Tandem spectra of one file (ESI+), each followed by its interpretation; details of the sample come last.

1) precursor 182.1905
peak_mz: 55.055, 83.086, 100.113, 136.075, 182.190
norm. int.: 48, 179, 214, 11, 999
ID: Composition C12H24N+; not identified further. (p = 1.00). Retention time: 193 s.
Peaks:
  182.190: precursor
  100.113: C6H14N+ loss of C6H10
  83.086: C6H11+ loss of C6H13N
  55.055: C4H7+

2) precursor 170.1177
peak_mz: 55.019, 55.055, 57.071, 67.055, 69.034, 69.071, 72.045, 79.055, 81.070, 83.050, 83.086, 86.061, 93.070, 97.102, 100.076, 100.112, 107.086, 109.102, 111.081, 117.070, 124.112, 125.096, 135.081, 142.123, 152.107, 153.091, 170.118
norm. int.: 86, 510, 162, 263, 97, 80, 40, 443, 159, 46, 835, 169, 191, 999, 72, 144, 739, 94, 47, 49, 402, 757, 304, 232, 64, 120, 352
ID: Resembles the [M+H-H2O]+ spectrum of Azelaic acid (O=C(O)CCCCCCCC(=O)O, m/z 171.1016); the precursor differs by +HN -O. (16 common, 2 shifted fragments) Ion formula C9H16NO2+. The link is tentative. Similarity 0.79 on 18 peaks. Retention time: 198 s.
Peaks:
  170.118: precursor
  135.081: C9H11O+ loss of H2O + NH3
  125.096: C8H13O+ loss of CH3NO
  124.112: C8H14N+ loss of CH2O2
  111.081: C7H11O+ loss of C2H5NO
  107.086: C8H11+ loss of CH5NO2
  100.112: C6H14N+ loss of C3H2O2
  97.102: C7H13+ loss of C2H3NO2
  93.070: C7H9+ loss of C2H7NO2
  86.061: C4H8NO+ loss of C5H8O
  83.086: C6H11+ loss of C3H5NO2
  83.050: C5H7O+ loss of C4H9NO
  81.070: C6H9+ loss of C3H7NO2
  79.055: C6H7+ loss of C3H9NO2
  72.045: C3H6NO+ loss of C6H10O
  69.071: C5H9+
  69.034: C4H5O+
  67.055: C5H7+
  55.055: C4H7+
  55.019: C3H3O+

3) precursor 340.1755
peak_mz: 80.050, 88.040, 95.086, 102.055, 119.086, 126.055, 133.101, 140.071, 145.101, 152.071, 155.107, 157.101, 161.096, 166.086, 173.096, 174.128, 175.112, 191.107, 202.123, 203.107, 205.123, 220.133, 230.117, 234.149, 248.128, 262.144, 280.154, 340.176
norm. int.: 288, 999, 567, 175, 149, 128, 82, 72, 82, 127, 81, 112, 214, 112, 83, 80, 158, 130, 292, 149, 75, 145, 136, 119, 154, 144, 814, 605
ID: Likely formula C17H25NO6 ([M+H]+, ion C17H26NO6+). Likely class: Carboxylic acids and derivatives. (p = 0.76). Retention time: 199 s.
Peaks:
  340.176: precursor
  280.154: C15H22NO4+ loss of C2H4O2
  262.144: C15H20NO3+ loss of C2H6O3
  248.128: C14H18NO3+ loss of C3H8O3
  234.149: C14H20NO2+
  230.117: C14H16NO2+
  220.133: C13H18NO2+
  205.123: C13H17O2+
  203.107: C13H15O2+
  202.123: C13H16NO+
  191.107: C12H15O2+
  175.112: C12H15O+
  174.128: C12H16N+
  173.096: C12H13O+
  166.086: C9H12NO2+
  161.096: C11H13O+
  157.101: C12H13+
  155.107: C9H15O2+
  152.071: C8H10NO2+
  145.101: C11H13+
  140.071: C7H10NO2+
  133.101: C10H13+
  126.055: C6H8NO2+
  119.086: C9H11+
  102.055: C4H8NO2+
  95.086: C7H11+
  88.040: C3H6NO2+
  80.050: C5H6N+

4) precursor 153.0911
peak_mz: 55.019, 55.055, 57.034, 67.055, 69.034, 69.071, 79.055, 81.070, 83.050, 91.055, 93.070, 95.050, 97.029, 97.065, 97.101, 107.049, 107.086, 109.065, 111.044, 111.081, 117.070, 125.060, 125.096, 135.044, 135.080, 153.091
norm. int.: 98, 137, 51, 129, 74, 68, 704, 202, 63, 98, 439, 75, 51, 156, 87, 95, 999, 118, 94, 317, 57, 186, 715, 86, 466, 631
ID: Likely formula C9H12O2 ([M+H]+, ion C9H13O2+). (p = 0.75). Retention time: 200 s.
Peaks:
  153.091: precursor
  135.080: C9H11O+ loss of H2O
  125.096: C8H13O+ loss of CO
  125.060: C7H9O2+ loss of C2H4
  117.070: C9H9+ loss of 2 H2O
  111.081: C7H11O+ loss of C2H2O
  111.044: C6H7O2+ loss of C3H6
  109.065: C7H9O+ loss of C2H4O
  107.086: C8H11+ loss of CH2O2
  107.049: C7H7O+ loss of C2H6O
  97.101: C7H13+ loss of C2O2
  97.065: C6H9O+ loss of C3H4O
  97.029: C5H5O2+ loss of C4H8
  95.050: C6H7O+ loss of C3H6O
  93.070: C7H9+ loss of C2H4O2
  91.055: C7H7+ loss of C2H6O2
  83.050: C5H7O+ loss of C4H6O
  81.070: C6H9+ loss of C3H4O2
  79.055: C6H7+ loss of C3H6O2
  69.071: C5H9+ loss of C4H4O2
  69.034: C4H5O+ loss of C5H8O
  67.055: C5H7+ loss of C4H6O2
  57.034: C3H5O+ loss of C6H8O
  55.055: C4H7+ loss of C5H6O2
  55.019: C3H3O+ loss of C6H10O

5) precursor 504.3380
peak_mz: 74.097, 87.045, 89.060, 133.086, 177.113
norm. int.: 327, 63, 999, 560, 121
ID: Composition C22H50NO11+; not identified further. Likely class: Organooxygen compounds. (p = 0.99). Retention time: 200 s.
Peaks:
  177.113: C8H17O4+
  133.086: C6H13O3+
  89.060: C4H9O2+
  87.045: C4H7O2+

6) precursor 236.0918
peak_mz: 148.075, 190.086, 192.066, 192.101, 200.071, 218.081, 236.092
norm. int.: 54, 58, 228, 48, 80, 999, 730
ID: Composition C12H14NO4+; not identified further. (p = 1.00). Retention time: 204 s.
Peaks:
  236.092: precursor
  218.081: C12H12NO3+ loss of H2O
  200.071: C12H10NO2+ loss of 2 H2O
  192.066: C10H10NO3+ loss of C2H4O
  190.086: C11H12NO2+ loss of CH2O2

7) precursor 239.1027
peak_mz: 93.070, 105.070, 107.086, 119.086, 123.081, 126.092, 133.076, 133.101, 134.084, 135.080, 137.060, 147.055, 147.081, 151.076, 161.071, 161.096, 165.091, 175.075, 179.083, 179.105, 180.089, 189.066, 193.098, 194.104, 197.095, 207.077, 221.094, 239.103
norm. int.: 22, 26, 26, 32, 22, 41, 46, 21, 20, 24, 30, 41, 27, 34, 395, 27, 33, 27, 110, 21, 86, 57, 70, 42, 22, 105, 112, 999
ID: Likely formula C11H14N2O4 ([M+H]+, ion C11H15N2O4+). (p = 0.96). Retention time: 207 s.
Ranked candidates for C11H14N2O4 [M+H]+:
  0.17 3-[5-(3-methoxy-3-oxopropyl)pyrazin-2-yl]propanoic acid, COC(=O)CCc1cnc(CCC(=O)O)cn1
  0.83 something else
Peaks:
  239.103: precursor
  207.077: C10H11N2O3+ loss of CH4O
  193.098: C10H13N2O2+ loss of CH2O2
  189.066: C10H9N2O2+ loss of CH6O2
  180.089: C9H12N2O2+•
  165.091: C10H13O2+ loss of CH2N2O2
  161.071: C9H9N2O+ loss of C2H6O3
  151.076: C9H11O2+ loss of C2H4N2O2
  147.081: C10H11O+ loss of CH4N2O3
  147.055: C8H7N2O+ loss of C3H8O3
  137.060: C8H9O2+
  135.080: C9H11O+
  133.101: C10H13+
  133.076: C8H9N2+
  126.092: C7H12NO+
  123.081: C8H11O+
  119.086: C9H11+
  107.086: C8H11+
  105.070: C8H9+
  93.070: C7H9+

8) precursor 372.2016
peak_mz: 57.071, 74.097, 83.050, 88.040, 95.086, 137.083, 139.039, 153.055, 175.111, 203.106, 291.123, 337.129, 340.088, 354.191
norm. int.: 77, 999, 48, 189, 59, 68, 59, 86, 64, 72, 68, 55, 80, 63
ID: Best ion formula, uncertain: C18H30NO7+. (p = 0.84). Retention time: 210 s.
Peaks:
  354.191: C18H28NO6+ loss of H2O
  291.123: C16H19O5+ loss of C2H11NO2
  175.111: C12H15O+
  153.055: C8H9O3+
  139.039: C7H7O3+
  95.086: C7H11+
  88.040: C3H6NO2+
  83.050: C5H7O+
  74.097: C4H12N+
  57.071: C4H9+

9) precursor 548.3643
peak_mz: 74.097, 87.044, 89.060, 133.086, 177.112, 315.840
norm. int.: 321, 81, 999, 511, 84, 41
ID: Composition C24H54NO12+; not identified further. Likely class: Organooxygen compounds. (p = 0.94). Retention time: 213 s.
Peaks:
  177.112: C8H17O4+
  133.086: C6H13O3+
  89.060: C4H9O2+
  87.044: C4H7O2+

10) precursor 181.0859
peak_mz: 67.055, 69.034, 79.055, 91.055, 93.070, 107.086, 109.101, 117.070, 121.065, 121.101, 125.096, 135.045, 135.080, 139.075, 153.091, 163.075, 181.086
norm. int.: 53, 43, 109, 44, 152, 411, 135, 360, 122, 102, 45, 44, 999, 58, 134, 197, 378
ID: Composition C10H13O3+; not identified further. (p = 1.00). Retention time: 215 s.
Peaks:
  181.086: precursor
  163.075: C10H11O2+ loss of H2O
  153.091: C9H13O2+ loss of CO
  139.075: C8H11O2+ loss of C2H2O
  135.080: C9H11O+ loss of CH2O2
  135.045: C8H7O2+ loss of C2H6O
  125.096: C8H13O+ loss of C2O2
  121.065: C8H9O+ loss of C2H4O2
  117.070: C9H9+ loss of CH2O2 + H2O
  109.101: C8H13+ loss of C2O3
  107.086: C8H11+ loss of C2H2O3
  93.070: C7H9+ loss of C3H4O3
  91.055: C7H7+ loss of C3H6O3
  79.055: C6H7+
  69.034: C4H5O+
  67.055: C5H7+

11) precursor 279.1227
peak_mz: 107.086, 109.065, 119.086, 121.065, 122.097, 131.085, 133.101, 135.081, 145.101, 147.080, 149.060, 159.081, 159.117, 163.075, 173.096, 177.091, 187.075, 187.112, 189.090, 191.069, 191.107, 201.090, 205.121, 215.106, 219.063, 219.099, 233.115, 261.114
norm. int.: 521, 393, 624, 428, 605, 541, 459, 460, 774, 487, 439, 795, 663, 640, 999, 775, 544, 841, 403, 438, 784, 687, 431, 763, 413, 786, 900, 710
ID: Composition C15H19O5+; not identified further. (p = 1.00). Retention time: 221 s.
Peaks:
  261.114: C15H17O4+ loss of H2O
  215.106: C14H15O2+ loss of CH2O2 + H2O
  191.107: C12H15O2+ loss of C3H4O3
  189.090: C12H13O2+ loss of C3H6O3
  187.112: C13H15O+ loss of C2H4O4
  177.091: C11H13O2+
  173.096: C12H13O+
  163.075: C10H11O2+
  159.117: C12H15+
  159.081: C11H11O+
  149.060: C9H9O2+
  147.080: C10H11O+
  145.101: C11H13+
  135.081: C9H11O+
  133.101: C10H13+
  131.085: C10H11+
  121.065: C8H9O+
  119.086: C9H11+
  109.065: C7H9O+
  107.086: C8H11+

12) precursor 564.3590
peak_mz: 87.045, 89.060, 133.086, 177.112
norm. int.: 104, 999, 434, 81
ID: [M+NH4]+ of C24H50O13. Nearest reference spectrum dodecaethylene glycol, OCCOCCOCCOCCOCCOCCOCCOCCOCCOCCOCCOCCO; the fit is partial, so an isomer is as likely. Class: Organooxygen compounds. Retention time: 224 s.
Peaks:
  177.112: C8H17O4+
  133.086: C6H13O3+
  89.060: C4H9O2+
  87.045: C4H7O2+

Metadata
Source given for the study: environmental samples
MS platform: Q Exactive HF
Preparation in this study: Seawater extracted on PPL solid phase cartridges; algal tissue extracts; LC-MS/MS on Q Exactive HF.
Sample: setting: kelp forest site 2; extract: PPL solid phase extraction; water position: Mid_water; material: seawater dissolved organic matter
Study: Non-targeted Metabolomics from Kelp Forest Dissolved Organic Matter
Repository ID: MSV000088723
